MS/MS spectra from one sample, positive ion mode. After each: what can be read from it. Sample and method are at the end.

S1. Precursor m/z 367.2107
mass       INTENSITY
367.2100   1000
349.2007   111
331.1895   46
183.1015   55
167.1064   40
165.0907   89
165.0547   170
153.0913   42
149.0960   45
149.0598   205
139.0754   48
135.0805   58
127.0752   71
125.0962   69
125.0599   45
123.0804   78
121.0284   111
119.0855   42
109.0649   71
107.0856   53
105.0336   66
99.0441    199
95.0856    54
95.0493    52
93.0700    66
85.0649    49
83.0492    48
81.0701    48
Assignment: Fragments: 165.0547 C9H9O3+, 149.0598 C9H9O2+, 121.0284 C7H5O2+, 99.0441 C5H7O2+. Composition C20H31O6+; not identified further. Eluted at 155 s.

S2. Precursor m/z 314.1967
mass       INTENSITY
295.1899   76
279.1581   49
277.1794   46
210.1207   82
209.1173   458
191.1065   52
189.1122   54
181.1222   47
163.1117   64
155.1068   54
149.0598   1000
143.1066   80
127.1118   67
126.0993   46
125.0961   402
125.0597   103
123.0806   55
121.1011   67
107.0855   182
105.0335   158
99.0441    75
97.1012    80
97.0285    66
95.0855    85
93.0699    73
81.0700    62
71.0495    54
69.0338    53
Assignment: Composition C16H28NO5+; not identified further. Another ion of the same compound would help confirm this. Eluted at 168 s.

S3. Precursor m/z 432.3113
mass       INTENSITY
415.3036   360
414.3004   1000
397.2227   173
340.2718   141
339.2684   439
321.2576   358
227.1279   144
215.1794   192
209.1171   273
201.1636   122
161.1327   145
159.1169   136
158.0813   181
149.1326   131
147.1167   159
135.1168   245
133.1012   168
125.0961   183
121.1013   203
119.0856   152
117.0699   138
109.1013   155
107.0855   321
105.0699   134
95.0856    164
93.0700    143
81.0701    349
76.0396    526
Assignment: Peaks explained: 414.3004 C26H40NO3+, 339.2684 C24H35O+, 76.0396 C2H6NO2+. Composition C26H42NO4+; not identified further. Likely class: Steroids and steroid derivatives. Eluted at 179 s.

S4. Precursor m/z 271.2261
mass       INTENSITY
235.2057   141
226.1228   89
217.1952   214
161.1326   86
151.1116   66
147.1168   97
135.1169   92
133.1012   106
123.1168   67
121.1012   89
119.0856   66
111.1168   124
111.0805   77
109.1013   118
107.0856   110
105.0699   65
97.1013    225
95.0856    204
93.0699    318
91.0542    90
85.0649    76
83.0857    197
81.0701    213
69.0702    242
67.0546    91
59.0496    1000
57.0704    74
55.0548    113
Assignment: Assigned ions: 93.0699 C7H9+, 59.0496 C3H7O+. C16H31O3+; most likely C16H30O3 as [M+H]+. No structure assigned. Eluted at 189 s.

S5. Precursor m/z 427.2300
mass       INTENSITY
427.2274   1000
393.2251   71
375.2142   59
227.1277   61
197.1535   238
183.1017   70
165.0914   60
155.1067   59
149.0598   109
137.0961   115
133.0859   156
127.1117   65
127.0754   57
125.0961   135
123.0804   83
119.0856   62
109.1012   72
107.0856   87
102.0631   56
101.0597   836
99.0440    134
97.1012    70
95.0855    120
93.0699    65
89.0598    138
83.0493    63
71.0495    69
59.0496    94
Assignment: C20H36NaO8+; most likely C20H36O8 as [M+Na]+. No structure assigned. Another ion of the same compound would help confirm this. Eluted at 190 s.

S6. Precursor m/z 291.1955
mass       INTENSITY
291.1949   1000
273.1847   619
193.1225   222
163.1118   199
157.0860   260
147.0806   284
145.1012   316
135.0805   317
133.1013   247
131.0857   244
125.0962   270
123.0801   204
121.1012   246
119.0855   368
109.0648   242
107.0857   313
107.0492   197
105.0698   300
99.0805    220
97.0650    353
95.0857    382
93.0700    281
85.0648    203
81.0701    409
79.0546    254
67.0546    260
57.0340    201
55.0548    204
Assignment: Main product ions: 273.1847 C18H25O2+, 135.0805 C9H11O+, 119.0855 C9H11+, 97.0650 C6H9O+, 95.0857 C7H11+, 81.0701 C6H9+. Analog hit: FA 18:3;O2 | [M+H-H2O]+ | delta -2.0157 | -H2. That gives C18H27O3+. Treat the relationship as a lead only. Eluted at 196 s.

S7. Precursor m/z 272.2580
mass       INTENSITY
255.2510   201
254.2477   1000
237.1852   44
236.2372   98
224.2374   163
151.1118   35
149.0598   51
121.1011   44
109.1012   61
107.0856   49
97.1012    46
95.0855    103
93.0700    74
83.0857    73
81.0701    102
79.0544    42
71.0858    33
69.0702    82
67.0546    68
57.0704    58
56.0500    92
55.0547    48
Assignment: Peaks explained: 254.2477 C16H32NO+, 236.2372 C16H30N+, 224.2374 C15H30N+, 95.0855 C7H11+, 81.0701 C6H9+, 56.0500 C3H6N+. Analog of SPB 17:1;O2; mass difference -14.0157, -CH2. Formula C16H33NO2, [M+H]+. Probably one CH2 fewer (demethylated form or lower homolog); the site is not known. The link is tentative. Eluted at 207 s.

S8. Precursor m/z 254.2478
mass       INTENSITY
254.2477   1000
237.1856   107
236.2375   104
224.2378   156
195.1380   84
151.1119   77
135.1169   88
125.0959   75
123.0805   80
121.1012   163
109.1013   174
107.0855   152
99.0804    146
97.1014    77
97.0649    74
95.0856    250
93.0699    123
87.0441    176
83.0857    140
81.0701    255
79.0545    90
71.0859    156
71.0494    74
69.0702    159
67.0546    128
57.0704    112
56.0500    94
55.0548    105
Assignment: Assigned ions: 121.1012 C9H13+, 109.1013 C8H13+, 95.0856 C7H11+, 81.0701 C6H9+. Composition C16H32NO+; not identified further. Possibly an in-source product of S7. Eluted at 208 s.

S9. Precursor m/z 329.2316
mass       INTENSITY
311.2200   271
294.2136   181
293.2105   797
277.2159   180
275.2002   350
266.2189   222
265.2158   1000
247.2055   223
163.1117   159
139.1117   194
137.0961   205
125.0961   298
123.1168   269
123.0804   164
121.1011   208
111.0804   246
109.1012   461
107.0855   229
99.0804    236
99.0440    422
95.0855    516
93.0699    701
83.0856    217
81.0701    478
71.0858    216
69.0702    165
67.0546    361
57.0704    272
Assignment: Fragments: 293.2105 C18H29O3+, 265.2158 C17H29O2+, 95.0855 C7H11+, 93.0699 C7H9+. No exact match. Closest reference: Nephromopsic acid, CCCCCCCCCCCCCC1OC(=O)C(C)C1C(=O)O ([M+H]+ 327.2530), shifted by +1.9793 (+O -CH2). That gives C18H32O5 ([M+H]+). Treat the relationship as a lead only. Eluted at 209 s.

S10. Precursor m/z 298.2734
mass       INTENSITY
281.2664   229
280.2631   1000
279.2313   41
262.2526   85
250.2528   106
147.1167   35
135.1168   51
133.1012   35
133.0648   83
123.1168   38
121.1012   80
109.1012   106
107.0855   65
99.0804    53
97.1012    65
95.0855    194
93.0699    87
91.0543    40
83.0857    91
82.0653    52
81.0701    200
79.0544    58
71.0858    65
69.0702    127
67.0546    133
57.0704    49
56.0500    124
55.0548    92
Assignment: Fragments: 280.2631 C18H34NO+, 95.0855 C7H11+, 81.0701 C6H9+, 69.0702 C5H9+, 67.0546 C5H7+, 56.0500 C3H6N+. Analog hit: SPB 17:1;O2 | [M+H]+ | delta +12.0000 | +C. Ion C18H36NO2+, neutral C18H35NO2. The formula is firmer than the structure. Eluted at 215 s.

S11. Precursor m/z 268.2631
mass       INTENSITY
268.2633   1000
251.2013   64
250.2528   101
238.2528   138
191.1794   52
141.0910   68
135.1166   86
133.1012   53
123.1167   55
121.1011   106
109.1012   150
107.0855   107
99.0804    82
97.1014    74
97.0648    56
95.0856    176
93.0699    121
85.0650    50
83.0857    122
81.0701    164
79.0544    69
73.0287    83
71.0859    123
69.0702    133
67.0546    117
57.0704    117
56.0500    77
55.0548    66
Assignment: Tentative composition C17H34NO+. Eluted at 219 s.

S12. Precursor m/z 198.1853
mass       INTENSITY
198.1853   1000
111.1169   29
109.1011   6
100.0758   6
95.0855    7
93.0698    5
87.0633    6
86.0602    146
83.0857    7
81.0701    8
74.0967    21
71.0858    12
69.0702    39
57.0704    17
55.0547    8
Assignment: Peaks explained: 86.0602 C4H8NO+, 69.0702 C5H9+. C12H24NO+; most likely C12H23NO as [M+H]+. No structure assigned. Eluted at 222 s.

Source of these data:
Species: Homo sapiens
Acquired on: Q Exactive
Time: day 1
Material: feces
Method: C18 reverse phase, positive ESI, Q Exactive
Extract: ethanol-water (9:1)
Repository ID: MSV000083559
